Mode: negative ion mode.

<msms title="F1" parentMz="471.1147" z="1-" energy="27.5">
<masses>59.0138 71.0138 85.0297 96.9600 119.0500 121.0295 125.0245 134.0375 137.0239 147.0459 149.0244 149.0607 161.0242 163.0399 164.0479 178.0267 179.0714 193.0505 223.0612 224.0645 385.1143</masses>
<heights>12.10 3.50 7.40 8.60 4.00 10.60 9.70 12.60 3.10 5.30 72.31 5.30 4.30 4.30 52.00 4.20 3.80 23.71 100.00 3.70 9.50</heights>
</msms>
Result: Ion C20H23O13-, likely [M-H]- of C20H24O13; structure open. Likely class: Cinnamic acids and derivatives. Estimated probability 0.97.
Peaks: 385.1143 = C17H21O10- | 223.0612 = C11H11O5- | 193.0505 = C10H9O4- | 164.0479 = C9H8O3-• | 163.0399 = C9H7O3- | 161.0242 = C9H5O3- | 149.0607 = C9H9O2- | 149.0244 = C8H5O3- | 147.0459 = C9H7O2- | 134.0375 = C8H6O2-• | 125.0245 = C6H5O3- | 121.0295 = C7H5O2- | 119.0500 = C8H7O- | 85.0297 = C4H5O2- | 59.0138 = C2H3O2-
Possible structures for C20H24O13 [M-H]- (probability): COc1cc(C=CC(=O)OC2OC(COC(=O)CC(=O)O)C(O)C(O)C2O)cc(OC)c1O (in silico), p=19% | not listed, p=81%

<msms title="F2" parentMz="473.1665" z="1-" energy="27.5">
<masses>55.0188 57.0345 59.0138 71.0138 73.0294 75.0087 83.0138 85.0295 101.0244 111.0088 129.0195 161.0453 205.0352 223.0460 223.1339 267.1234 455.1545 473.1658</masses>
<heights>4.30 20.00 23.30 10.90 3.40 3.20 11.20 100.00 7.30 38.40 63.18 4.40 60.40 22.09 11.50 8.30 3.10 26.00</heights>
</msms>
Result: Ion C21H29O12-, likely [M-H]- of C21H30O12; structure open. Estimated probability 0.99.
Peaks: 473.1658 = precursor | 223.1339 = C13H19O3- | 223.0460 = C7H11O8- | 205.0352 = C7H9O7- | 161.0453 = C6H9O5- | 129.0195 = C5H5O4- | 111.0088 = C5H3O3- | 101.0244 = C4H5O3- | 85.0295 = C4H5O2- | 83.0138 = C4H3O2- | 71.0138 = C3H3O2- | 59.0138 = C2H3O2- | 57.0345 = C3H5O- | 55.0188 = C3H3O-

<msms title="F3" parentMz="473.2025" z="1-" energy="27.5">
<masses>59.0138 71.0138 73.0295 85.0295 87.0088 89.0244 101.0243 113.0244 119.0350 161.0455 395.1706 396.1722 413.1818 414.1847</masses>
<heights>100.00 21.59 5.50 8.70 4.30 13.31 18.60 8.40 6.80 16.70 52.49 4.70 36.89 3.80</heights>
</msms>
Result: Composition C22H33O11-; not identified further. Estimated probability 1.00.
Peaks: 413.1818 = C20H29O9- | 161.0455 = C6H9O5- | 119.0350 = C4H7O4- | 113.0244 = C5H5O3- | 101.0243 = C4H5O3- | 89.0244 = C3H5O3- | 87.0088 = C3H3O3- | 85.0295 = C4H5O2- | 73.0295 = C3H5O2- | 71.0138 = C3H3O2- | 59.0138 = C2H3O2-

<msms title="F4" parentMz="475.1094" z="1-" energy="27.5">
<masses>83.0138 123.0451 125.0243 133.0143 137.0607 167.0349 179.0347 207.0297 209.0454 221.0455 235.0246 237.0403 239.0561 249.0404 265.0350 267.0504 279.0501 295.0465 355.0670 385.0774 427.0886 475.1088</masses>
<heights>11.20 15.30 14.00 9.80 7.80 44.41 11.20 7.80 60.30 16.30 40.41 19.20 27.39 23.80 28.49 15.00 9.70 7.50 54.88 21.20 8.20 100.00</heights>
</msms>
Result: Ion C19H23O14-, likely [M-H]- of C19H24O14; structure open. Estimated probability 0.99.
Peaks: 475.1088 = precursor | 427.0886 = C18H19O12- | 385.0774 = C16H17O11- | 355.0670 = C15H15O10- | 295.0465 = C13H11O8- | 249.0404 = C12H9O6- | 239.0561 = C11H11O6- | 237.0403 = C11H9O6- | 235.0246 = C11H7O6- | 221.0455 = C11H9O5- | 209.0454 = C10H9O5- | 207.0297 = C10H7O5- | 179.0347 = C9H7O4- | 167.0349 = C8H7O4- | 137.0607 = C8H9O2- | 133.0143 = C4H5O5- | 125.0243 = C6H5O3- | 123.0451 = C7H7O2- | 83.0138 = C4H3O2-

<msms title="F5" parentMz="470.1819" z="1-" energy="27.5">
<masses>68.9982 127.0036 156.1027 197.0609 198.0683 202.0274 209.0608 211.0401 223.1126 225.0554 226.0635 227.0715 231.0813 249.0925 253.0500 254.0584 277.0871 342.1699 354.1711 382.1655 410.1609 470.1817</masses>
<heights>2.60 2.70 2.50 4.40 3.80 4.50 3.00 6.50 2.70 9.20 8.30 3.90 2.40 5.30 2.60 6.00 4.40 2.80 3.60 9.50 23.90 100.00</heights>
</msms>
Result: Composition C25H28NO8-; not identified further. Estimated probability 0.95.
Peaks: 470.1817 = precursor | 410.1609 = C23H24NO6- | 354.1711 = C21H24NO4- | 277.0871 = C18H13O3- | 254.0584 = C15H10O4-• | 249.0925 = C17H13O2- | 231.0813 = C17H11O- | 227.0715 = C14H11O3- | 226.0635 = C14H10O3-• | 225.0554 = C14H9O3- | 223.1126 = C16H15O- | 211.0401 = C13H7O3- | 209.0608 = C14H9O2- | 202.0274 = C11H6O4-• | 198.0683 = C13H10O2-• | 197.0609 = C13H9O2- | 156.1027 = C8H14NO2- | 127.0036 = C5H3O4- | 68.9982 = C3HO2-

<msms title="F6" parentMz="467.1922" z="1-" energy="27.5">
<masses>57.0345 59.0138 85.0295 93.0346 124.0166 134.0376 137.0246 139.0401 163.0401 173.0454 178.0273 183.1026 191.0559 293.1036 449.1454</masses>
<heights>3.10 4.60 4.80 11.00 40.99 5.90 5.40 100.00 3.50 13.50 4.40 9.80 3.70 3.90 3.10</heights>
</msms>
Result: Ion C23H31O10-, likely [M-H]- of C23H32O10; structure open. Estimated probability 0.84.
Peaks: 183.1026 = C10H15O3- | 173.0454 = C7H9O5- | 139.0401 = C7H7O3- | 137.0246 = C7H5O3- | 124.0166 = C6H4O3-• | 93.0346 = C6H5O- | 85.0295 = C4H5O2- | 59.0138 = C2H3O2-

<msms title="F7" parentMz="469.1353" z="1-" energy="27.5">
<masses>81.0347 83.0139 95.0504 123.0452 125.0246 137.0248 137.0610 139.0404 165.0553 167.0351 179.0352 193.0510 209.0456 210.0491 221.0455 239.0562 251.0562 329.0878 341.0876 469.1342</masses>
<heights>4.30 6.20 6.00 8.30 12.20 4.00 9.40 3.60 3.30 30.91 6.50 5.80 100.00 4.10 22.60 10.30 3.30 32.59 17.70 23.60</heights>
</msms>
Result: Composition C21H25O12-; not identified further. Estimated probability 0.99.
Peaks: 469.1342 = precursor | 341.0876 = C15H17O9- | 329.0878 = C14H17O9- | 239.0562 = C11H11O6- | 221.0455 = C11H9O5- | 209.0456 = C10H9O5- | 193.0510 = C10H9O4- | 179.0352 = C9H7O4- | 167.0351 = C8H7O4- | 137.0610 = C8H9O2- | 137.0248 = C7H5O3- | 125.0246 = C6H5O3- | 123.0452 = C7H7O2- | 95.0504 = C6H7O- | 83.0139 = C4H3O2- | 81.0347 = C5H5O-

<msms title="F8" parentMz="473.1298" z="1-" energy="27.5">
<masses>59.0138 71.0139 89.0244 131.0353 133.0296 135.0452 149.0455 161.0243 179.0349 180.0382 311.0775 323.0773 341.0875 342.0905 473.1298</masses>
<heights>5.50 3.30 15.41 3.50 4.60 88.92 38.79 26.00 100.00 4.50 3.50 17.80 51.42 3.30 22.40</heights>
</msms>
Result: Ion C20H25O13-, likely [M-H]- of C20H26O13; structure open. Likely class: Organooxygen compounds. Estimated probability 0.98.
Peaks: 473.1298 = precursor | 341.0875 = C15H17O9- | 323.0773 = C15H15O8- | 179.0349 = C9H7O4- | 161.0243 = C9H5O3- | 149.0455 = C5H9O5- | 135.0452 = C8H7O2- | 133.0296 = C8H5O2- | 89.0244 = C3H5O3- | 59.0138 = C2H3O2-

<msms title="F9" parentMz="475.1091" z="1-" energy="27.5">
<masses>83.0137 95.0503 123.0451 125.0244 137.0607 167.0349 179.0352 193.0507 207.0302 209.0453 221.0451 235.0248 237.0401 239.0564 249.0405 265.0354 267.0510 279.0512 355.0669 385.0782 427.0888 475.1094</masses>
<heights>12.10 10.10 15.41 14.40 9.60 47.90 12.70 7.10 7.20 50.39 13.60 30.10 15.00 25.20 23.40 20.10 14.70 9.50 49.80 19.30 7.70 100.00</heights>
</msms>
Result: Ion C19H23O14-, likely [M-H]- of C19H24O14; structure open. Estimated probability 0.99.
Peaks: 475.1094 = precursor | 427.0888 = C18H19O12- | 385.0782 = C16H17O11- | 355.0669 = C15H15O10- | 279.0512 = C13H11O7- | 267.0510 = C12H11O7- | 265.0354 = C12H9O7- | 249.0405 = C12H9O6- | 239.0564 = C11H11O6- | 237.0401 = C11H9O6- | 235.0248 = C11H7O6- | 221.0451 = C11H9O5- | 209.0453 = C10H9O5- | 207.0302 = C10H7O5- | 193.0507 = C10H9O4- | 179.0352 = C9H7O4- | 167.0349 = C8H7O4- | 137.0607 = C8H9O2- | 125.0244 = C6H5O3- | 123.0451 = C7H7O2- | 95.0503 = C6H7O- | 83.0137 = C4H3O2-

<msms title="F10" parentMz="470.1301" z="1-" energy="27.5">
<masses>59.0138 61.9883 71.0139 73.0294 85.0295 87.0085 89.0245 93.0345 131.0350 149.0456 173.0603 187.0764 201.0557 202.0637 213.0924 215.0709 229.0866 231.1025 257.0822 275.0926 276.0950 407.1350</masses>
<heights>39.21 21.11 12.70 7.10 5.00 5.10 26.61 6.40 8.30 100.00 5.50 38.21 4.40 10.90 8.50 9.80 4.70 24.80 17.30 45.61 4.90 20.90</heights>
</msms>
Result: Level 4: C20H24NO12-.
Peaks: 275.0926 = C15H15O5- | 257.0822 = C15H13O4- | 231.1025 = C14H15O3- | 213.0924 = C14H13O2- | 202.0637 = C12H10O3-• | 201.0557 = C12H9O3- | 187.0764 = C12H11O2- | 173.0603 = C11H9O2- | 149.0456 = C5H9O5- | 131.0350 = C5H7O4- | 93.0345 = C6H5O- | 89.0245 = C3H5O3- | 87.0085 = C3H3O3- | 85.0295 = C4H5O2- | 73.0294 = C3H5O2- | 71.0139 = C3H3O2- | 59.0138 = C2H3O2-

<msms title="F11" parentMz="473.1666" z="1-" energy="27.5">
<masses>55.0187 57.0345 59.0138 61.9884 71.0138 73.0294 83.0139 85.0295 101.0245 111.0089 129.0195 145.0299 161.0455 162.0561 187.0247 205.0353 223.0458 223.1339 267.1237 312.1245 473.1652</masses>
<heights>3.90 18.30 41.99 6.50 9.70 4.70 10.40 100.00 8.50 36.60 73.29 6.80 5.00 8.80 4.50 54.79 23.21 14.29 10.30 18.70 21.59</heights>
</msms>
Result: Ion C21H29O12-, likely [M-H]- of C21H30O12; structure open. Estimated probability 0.99.
Peaks: 473.1652 = precursor | 267.1237 = C14H19O5- | 223.1339 = C13H19O3- | 223.0458 = C7H11O8- | 205.0353 = C7H9O7- | 187.0247 = C7H7O6- | 161.0455 = C6H9O5- | 145.0299 = C9H5O2- | 129.0195 = C5H5O4- | 111.0089 = C5H3O3- | 101.0245 = C4H5O3- | 85.0295 = C4H5O2- | 83.0139 = C4H3O2- | 73.0294 = C3H5O2- | 71.0138 = C3H3O2- | 59.0138 = C2H3O2- | 57.0345 = C3H5O-

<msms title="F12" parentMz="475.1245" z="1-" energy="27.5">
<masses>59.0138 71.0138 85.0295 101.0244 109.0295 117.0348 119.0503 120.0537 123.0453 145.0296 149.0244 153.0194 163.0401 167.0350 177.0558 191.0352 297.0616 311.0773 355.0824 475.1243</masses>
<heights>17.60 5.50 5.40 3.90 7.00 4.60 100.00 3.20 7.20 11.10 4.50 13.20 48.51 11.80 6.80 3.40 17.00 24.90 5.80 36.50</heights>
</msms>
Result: Composition C23H23O11-; not identified further. Estimated probability 0.96.
Peaks: 475.1243 = precursor | 355.0824 = C19H15O7- | 311.0773 = C14H15O8- | 297.0616 = C13H13O8- | 177.0558 = C10H9O3- | 167.0350 = C8H7O4- | 163.0401 = C9H7O3- | 153.0194 = C7H5O4- | 149.0244 = C8H5O3- | 145.0296 = C9H5O2- | 123.0453 = C7H7O2- | 119.0503 = C8H7O- | 117.0348 = C8H5O- | 109.0295 = C6H5O2- | 85.0295 = C4H5O2- | 71.0138 = C3H3O2- | 59.0138 = C2H3O2-

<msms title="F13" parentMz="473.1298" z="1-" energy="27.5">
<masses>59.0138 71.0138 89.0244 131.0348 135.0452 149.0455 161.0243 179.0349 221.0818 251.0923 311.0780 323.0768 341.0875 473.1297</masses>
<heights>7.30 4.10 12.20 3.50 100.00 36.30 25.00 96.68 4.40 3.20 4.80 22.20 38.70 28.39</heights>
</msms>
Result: Ion C20H25O13-, likely [M-H]- of C20H26O13; structure open. Likely class: Organooxygen compounds. Estimated probability 0.98.
Peaks: 473.1297 = precursor | 341.0875 = C15H17O9- | 311.0780 = C14H15O8- | 221.0818 = C12H13O4- | 179.0349 = C9H7O4- | 161.0243 = C9H5O3- | 149.0455 = C5H9O5- | 135.0452 = C8H7O2- | 89.0244 = C3H5O3- | 71.0138 = C3H3O2- | 59.0138 = C2H3O2-

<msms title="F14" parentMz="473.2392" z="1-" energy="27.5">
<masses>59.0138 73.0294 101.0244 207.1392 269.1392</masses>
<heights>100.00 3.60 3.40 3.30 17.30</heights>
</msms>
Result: Ion formula probably C23H37O10-. Estimated probability 0.51.
Peaks: 269.1392 = C14H21O5- | 59.0138 = C2H3O2-

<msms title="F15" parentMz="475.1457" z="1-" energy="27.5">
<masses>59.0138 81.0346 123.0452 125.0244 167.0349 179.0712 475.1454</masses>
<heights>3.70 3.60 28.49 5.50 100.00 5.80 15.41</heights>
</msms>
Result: Ion C20H27O13-, likely [M-H]- of C20H28O13; structure open. Likely class: Organooxygen compounds. Estimated probability 0.99.
Peaks: 475.1454 = precursor | 179.0712 = C10H11O3- | 167.0349 = C8H7O4- | 125.0244 = C6H5O3- | 123.0452 = C7H7O2-
Possible structures for C20H28O13 [M-H]- (probability): CC(=O)c1c(O)cc(OC2OC(CO)C(O)C(O)C2OC2OC(C)C(O)C(O)C2O)cc1O, p=30% | not listed, p=70%

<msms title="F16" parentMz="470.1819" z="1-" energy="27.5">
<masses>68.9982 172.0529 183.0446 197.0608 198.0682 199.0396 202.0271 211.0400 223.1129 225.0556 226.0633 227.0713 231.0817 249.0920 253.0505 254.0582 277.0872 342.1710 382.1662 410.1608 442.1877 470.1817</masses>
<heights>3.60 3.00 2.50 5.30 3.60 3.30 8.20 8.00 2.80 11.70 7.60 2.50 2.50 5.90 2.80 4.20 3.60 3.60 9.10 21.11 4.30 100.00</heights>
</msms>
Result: Composition C25H28NO8-; not identified further. Estimated probability 0.95.
Peaks: 470.1817 = precursor | 442.1877 = C24H28NO7- | 410.1608 = C23H24NO6- | 382.1662 = C22H24NO5- | 342.1710 = C20H24NO4- | 277.0872 = C18H13O3- | 254.0582 = C15H10O4-• | 253.0505 = C15H9O4- | 249.0920 = C17H13O2- | 231.0817 = C17H11O- | 227.0713 = C14H11O3- | 226.0633 = C14H10O3-• | 225.0556 = C14H9O3- | 223.1129 = C16H15O- | 211.0400 = C13H7O3- | 202.0271 = C11H6O4-• | 199.0396 = C12H7O3- | 198.0682 = C13H10O2-• | 197.0608 = C13H9O2- | 183.0446 = C12H7O2- | 172.0529 = C11H8O2-• | 68.9982 = C3HO2-

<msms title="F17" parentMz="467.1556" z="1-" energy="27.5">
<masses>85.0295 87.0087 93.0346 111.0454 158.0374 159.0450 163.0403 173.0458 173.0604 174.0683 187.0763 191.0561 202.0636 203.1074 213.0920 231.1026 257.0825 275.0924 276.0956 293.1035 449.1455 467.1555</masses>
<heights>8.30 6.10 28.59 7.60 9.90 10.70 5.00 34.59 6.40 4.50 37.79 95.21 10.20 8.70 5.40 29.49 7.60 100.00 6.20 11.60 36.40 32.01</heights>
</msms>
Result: Composition C22H27O11-; not identified further. Likely class: Organooxygen compounds. Estimated probability 1.00.
Peaks: 467.1555 = precursor | 449.1455 = C22H25O10- | 293.1035 = C15H17O6- | 275.0924 = C15H15O5- | 257.0825 = C15H13O4- | 231.1026 = C14H15O3- | 213.0920 = C14H13O2- | 203.1074 = C13H15O2- | 202.0636 = C12H10O3-• | 191.0561 = C7H11O6- | 187.0763 = C12H11O2- | 173.0604 = C11H9O2- | 173.0458 = C7H9O5- | 163.0403 = C9H7O3- | 159.0450 = C10H7O2- | 111.0454 = C6H7O2- | 93.0346 = C6H5O- | 87.0087 = C3H3O3- | 85.0295 = C4H5O2-

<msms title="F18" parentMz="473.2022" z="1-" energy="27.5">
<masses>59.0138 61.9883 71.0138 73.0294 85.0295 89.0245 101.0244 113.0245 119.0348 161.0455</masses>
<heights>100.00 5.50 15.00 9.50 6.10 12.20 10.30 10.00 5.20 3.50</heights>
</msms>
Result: Composition C22H33O11-; not identified further. Estimated probability 1.00.
Peaks: 119.0348 = C4H7O4- | 113.0245 = C5H5O3- | 101.0244 = C4H5O3- | 89.0245 = C3H5O3- | 85.0295 = C4H5O2- | 73.0294 = C3H5O2- | 71.0138 = C3H3O2- | 59.0138 = C2H3O2-

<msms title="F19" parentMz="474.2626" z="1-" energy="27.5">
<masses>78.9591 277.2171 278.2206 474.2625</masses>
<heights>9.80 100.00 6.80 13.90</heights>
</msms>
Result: lysophosphatidylethanolamine; LPE 18:3; C23H42NO7P; [M-H]-.
Peaks: 474.2625 = precursor | 277.2171 = C18H29O2- | 78.9591 = O3P-

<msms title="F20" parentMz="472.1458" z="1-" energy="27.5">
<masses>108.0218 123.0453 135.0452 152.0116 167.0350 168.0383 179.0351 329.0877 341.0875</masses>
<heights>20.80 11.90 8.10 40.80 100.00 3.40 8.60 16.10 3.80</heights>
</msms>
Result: Ion formula probably C20H26NO12-. Estimated probability 0.66.
Peaks: 329.0877 = C14H17O9- | 179.0351 = C9H7O4- | 167.0350 = C8H7O4- | 152.0116 = C7H4O4-• | 135.0452 = C8H7O2- | 123.0453 = C7H7O2- | 108.0218 = C6H4O2-•

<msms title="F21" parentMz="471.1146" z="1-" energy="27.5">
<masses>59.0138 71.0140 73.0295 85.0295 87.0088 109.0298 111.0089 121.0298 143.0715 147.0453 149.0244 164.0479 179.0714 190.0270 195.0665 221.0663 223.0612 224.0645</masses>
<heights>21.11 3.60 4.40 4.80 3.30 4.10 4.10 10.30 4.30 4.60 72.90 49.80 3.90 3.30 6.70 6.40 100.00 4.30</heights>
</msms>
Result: Ion C20H23O13-, likely [M-H]- of C20H24O13; structure open. Likely class: Cinnamic acids and derivatives. Estimated probability 0.99.
Peaks: 223.0612 = C11H11O5- | 221.0663 = C8H13O7- | 195.0665 = C10H11O4- | 164.0479 = C9H8O3-• | 149.0244 = C8H5O3- | 147.0453 = C9H7O2- | 143.0715 = C7H11O3- | 121.0298 = C7H5O2- | 111.0089 = C5H3O3- | 109.0298 = C6H5O2- | 85.0295 = C4H5O2- | 73.0295 = C3H5O2- | 59.0138 = C2H3O2-
Possible structures for C20H24O13 [M-H]- (probability): COc1cc(C=CC(=O)OC2OC(COC(=O)CC(=O)O)C(O)C(O)C2O)cc(OC)c1O (in silico), p=19% | not listed, p=81%

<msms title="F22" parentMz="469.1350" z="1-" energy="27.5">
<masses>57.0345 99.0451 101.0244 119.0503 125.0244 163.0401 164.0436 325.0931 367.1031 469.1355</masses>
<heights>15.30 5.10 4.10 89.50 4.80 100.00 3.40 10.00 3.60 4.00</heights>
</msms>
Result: Ion C21H25O12-, likely [M-H]- of C21H26O12; structure open. Estimated probability 1.00.
Peaks: 469.1355 = precursor | 325.0931 = C15H17O8- | 163.0401 = C9H7O3- | 125.0244 = C6H5O3- | 119.0503 = C8H7O- | 101.0244 = C4H5O3- | 99.0451 = C5H7O2- | 57.0345 = C3H5O-
Possible structures for C21H26O12 [M-H]- (probability): CC(O)(CC(=O)O)CC(=O)OCC1OC(Oc2ccc(C=CC(=O)O)cc2)C(O)C(O)C1O (in silico), p=20% | not listed, p=80%

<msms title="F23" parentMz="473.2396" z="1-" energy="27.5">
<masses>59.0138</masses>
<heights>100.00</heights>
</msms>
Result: Ion formula probably C23H37O10-. Estimated probability 0.51.
Peaks: 59.0138 = C2H3O2-

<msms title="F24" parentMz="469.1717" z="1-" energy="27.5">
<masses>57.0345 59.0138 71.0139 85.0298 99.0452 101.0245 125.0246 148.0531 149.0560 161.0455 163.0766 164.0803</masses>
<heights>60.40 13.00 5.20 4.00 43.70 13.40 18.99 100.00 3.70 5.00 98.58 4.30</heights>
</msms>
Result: Ion C22H29O11-, likely [M-H]- of C22H30O11; structure open. Likely class: Saccharolipids. Estimated probability 1.00.
Peaks: 163.0766 = C10H11O2- | 161.0455 = C6H9O5- | 148.0531 = C9H8O2-• | 125.0246 = C6H5O3- | 101.0245 = C4H5O3- | 99.0452 = C5H7O2- | 85.0298 = C4H5O2- | 71.0139 = C3H3O2- | 59.0138 = C2H3O2- | 57.0345 = C3H5O-
Possible structures for C22H30O11 [M-H]- (probability): C=CCc1ccc(OC2OC(COC(=O)CC(C)(O)CC(=O)O)C(O)C(O)C2O)c(OC)c1 (in silico), p=15% | not listed, p=85%

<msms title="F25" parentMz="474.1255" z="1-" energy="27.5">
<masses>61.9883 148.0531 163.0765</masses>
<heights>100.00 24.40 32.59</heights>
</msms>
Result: Formula only (level 4): ion C19H24NO13-; adduct uncertain.
Peaks: 163.0765 = C10H11O2- | 148.0531 = C9H8O2-•

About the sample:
Organism listed for the study: Zanthoxylum armatum
Instrument: Q Exactive
Dataset: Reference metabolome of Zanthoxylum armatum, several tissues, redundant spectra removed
